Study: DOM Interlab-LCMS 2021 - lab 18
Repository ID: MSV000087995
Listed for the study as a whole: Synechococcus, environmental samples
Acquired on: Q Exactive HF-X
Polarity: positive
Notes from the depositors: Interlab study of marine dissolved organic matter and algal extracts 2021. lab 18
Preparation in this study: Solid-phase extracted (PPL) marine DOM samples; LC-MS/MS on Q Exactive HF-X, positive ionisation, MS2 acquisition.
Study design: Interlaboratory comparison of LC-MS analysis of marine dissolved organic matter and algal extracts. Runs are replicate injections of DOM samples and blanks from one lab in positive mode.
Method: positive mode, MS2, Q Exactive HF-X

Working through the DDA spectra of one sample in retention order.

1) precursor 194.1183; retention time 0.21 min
#1 (58.0659 753) C3H8N+
#2 (89.0603 2036)
#3 (113.9640 905)
#4 (125.9645 619)
#5 (128.9510 497)
#6 (133.0861 608)
#7 (135.0441 2751) C8H7O2+ loss of C3H9N
#8 (135.0805 594) C9H11O+ loss of C2H5NO
#9 (149.0598 527) C9H9O2+ loss of C2H7N
#10 (149.0963 478) C10H13O+ loss of CH3NO
#11 (149.9616 782)
#12 (163.0754 721) C10H11O2+ loss of CH5N
#13 (170.9731 500)
#14 (172.9776 1171)
#15 (176.9720 735)
#16 (177.0911 768) C11H13O2+ loss of NH3
#17 (192.1383 779)
#18 (194.1176 10000) C11H16NO2+ (precursor)
Annotation: Likely formula C11H15NO2 ([M+H]+, ion C11H16NO2+).
Chance of each structure for C11H15NO2 [M+H]+: 0.24 3,4-Methylenedioxy-N-methylamphetamine (MDMA), CNC(C)Cc1ccc2c(c1)OCO2; 0.09 1,3-Benzodioxolylbutanamine, CCC(N)Cc1ccc2c(c1)OCO2; 0.03 3-(1,3-benzodioxol-5-yl)butan-2-amine, CC(N)C(C)c1ccc2c(c1)OCO2; 0.64 none of these

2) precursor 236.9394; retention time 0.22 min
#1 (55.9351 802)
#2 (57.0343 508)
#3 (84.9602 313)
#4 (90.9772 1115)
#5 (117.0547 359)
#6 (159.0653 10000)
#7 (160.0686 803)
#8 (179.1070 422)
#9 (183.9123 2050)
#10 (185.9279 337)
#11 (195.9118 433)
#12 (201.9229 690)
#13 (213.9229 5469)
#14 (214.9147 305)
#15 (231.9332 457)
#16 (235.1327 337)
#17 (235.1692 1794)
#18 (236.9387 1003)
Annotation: Unassigned.

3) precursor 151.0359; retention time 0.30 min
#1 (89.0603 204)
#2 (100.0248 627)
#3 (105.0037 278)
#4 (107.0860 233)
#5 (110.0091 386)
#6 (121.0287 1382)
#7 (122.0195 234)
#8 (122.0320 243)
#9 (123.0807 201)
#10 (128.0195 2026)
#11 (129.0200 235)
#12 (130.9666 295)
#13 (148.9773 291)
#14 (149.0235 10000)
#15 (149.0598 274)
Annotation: No annotation.

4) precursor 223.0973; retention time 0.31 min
#1 (58.0659 2207)
#2 (91.0548 773) C7H7+
#3 (93.0704 1342) C7H9+
#4 (113.9639 873)
#5 (119.0494 2109) C8H7O+
#6 (121.0651 1302) C8H9O+
#7 (141.9587 1259)
#8 (149.0234 10000) C8H5O3+ loss of C4H10O
#9 (150.0267 906)
#10 (155.9748 1306)
#11 (159.9692 858)
#12 (163.0390 797) C9H7O3+ loss of C3H8O
#13 (165.0547 3220) C9H9O3+ loss of C3H6O
#14 (177.0547 3369) C10H9O3+ loss of C2H6O
#15 (177.9563 831)
#16 (178.1228 2703)
#17 (200.9724 1970)
#18 (223.0967 576) C12H15O4+ (precursor)
Annotation: Likely formula C12H14O4 ([M+H]+, ion C12H15O4+).

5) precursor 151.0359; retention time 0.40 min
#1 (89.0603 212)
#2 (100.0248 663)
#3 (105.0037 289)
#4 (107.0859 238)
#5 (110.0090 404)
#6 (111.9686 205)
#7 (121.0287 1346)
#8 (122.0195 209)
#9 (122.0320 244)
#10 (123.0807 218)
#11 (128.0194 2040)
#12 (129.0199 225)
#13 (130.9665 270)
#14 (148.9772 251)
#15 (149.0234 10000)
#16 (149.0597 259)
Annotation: Not annotated.

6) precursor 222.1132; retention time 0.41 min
#1 (58.0659 2191) C3H8N+
#2 (90.9772 1235)
#3 (91.0548 638) C7H7+
#4 (93.0704 814) C7H9+
#5 (113.9640 682)
#6 (119.0495 2345) C8H7O+
#7 (121.0650 659) C8H9O+
#8 (141.9588 1051)
#9 (149.0235 10000) C8H5O3+ loss of C4H11N
#10 (155.9748 886)
#11 (159.9693 646)
#12 (163.0391 799) C9H7O3+ loss of C3H9N
#13 (165.0548 1472) C9H9O3+ loss of C3H7N
#14 (177.0548 3623) C10H9O3+ loss of C2H7N
#15 (177.9566 605)
#16 (178.1228 3181) C11H16NO+ loss of CO2
#17 (200.9726 1329)
#18 (222.1126 8984) C12H16NO3+ (precursor)
Annotation: Composition C12H16NO3+; not identified further.
Chance of each structure for C12H16NO3 [M]+: 0.10 C[N+](C)(C)CC(=O)c1ccc(C(=O)O)cc1 (in silico); 0.03 [2-(1,3-benzodioxol-5-yl)-2-oxoethyl]-trimethylazanium, C[N+](C)(C)CC(=O)c1ccc2c(c1)OCO2; 0.87 none of these

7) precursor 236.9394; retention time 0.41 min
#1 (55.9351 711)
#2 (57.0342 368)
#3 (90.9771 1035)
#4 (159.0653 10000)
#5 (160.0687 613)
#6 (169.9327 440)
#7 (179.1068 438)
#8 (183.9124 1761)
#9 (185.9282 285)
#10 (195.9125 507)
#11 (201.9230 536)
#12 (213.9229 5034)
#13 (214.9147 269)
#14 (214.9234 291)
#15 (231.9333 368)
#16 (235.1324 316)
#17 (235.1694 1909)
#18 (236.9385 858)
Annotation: No annotation.

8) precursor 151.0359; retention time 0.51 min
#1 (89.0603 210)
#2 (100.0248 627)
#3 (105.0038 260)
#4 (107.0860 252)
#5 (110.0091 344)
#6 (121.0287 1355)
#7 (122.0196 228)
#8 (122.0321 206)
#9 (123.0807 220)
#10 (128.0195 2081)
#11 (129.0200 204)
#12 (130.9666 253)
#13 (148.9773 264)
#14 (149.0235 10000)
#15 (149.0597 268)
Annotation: No confident match or formula.

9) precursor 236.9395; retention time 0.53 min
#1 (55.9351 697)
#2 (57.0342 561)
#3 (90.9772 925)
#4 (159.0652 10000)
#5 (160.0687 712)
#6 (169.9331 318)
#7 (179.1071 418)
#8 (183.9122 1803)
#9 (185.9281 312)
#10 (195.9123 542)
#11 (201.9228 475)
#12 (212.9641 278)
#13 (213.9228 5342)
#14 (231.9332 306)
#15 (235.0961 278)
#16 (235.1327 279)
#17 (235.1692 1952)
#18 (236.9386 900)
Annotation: No confident match or formula.

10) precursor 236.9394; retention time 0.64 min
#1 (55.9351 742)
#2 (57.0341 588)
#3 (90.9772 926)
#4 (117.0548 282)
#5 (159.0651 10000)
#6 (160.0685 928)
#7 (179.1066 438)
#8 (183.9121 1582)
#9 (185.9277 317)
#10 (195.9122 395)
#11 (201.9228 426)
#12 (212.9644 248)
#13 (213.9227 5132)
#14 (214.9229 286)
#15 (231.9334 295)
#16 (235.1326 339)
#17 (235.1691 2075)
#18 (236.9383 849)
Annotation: No confident match or formula.

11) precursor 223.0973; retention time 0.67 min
#1 (58.0658 2347)
#2 (93.0704 1508) C7H9+
#3 (113.9639 784)
#4 (119.0494 2292) C8H7O+
#5 (121.0650 1552) C8H9O+
#6 (141.9587 1223)
#7 (149.0234 10000) C8H5O3+ loss of C4H10O
#8 (150.0268 670)
#9 (155.9747 1223)
#10 (156.9824 643)
#11 (159.9692 780)
#12 (163.0390 751) C9H7O3+ loss of C3H8O
#13 (165.0547 3352) C9H9O3+ loss of C3H6O
#14 (177.0547 3635) C10H9O3+ loss of C2H6O
#15 (177.9564 891)
#16 (178.1227 3154)
#17 (200.9723 1548)
#18 (223.0969 641) C12H15O4+ (precursor)
Annotation: Likely formula C12H14O4 ([M+H]+, ion C12H15O4+).

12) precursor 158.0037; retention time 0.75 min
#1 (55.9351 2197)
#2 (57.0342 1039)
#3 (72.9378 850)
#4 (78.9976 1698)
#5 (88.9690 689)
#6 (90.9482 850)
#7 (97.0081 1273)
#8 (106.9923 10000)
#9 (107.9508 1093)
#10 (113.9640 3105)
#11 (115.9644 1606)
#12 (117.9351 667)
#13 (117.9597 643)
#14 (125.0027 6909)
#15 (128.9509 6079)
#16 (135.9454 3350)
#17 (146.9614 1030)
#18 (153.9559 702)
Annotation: Not annotated.
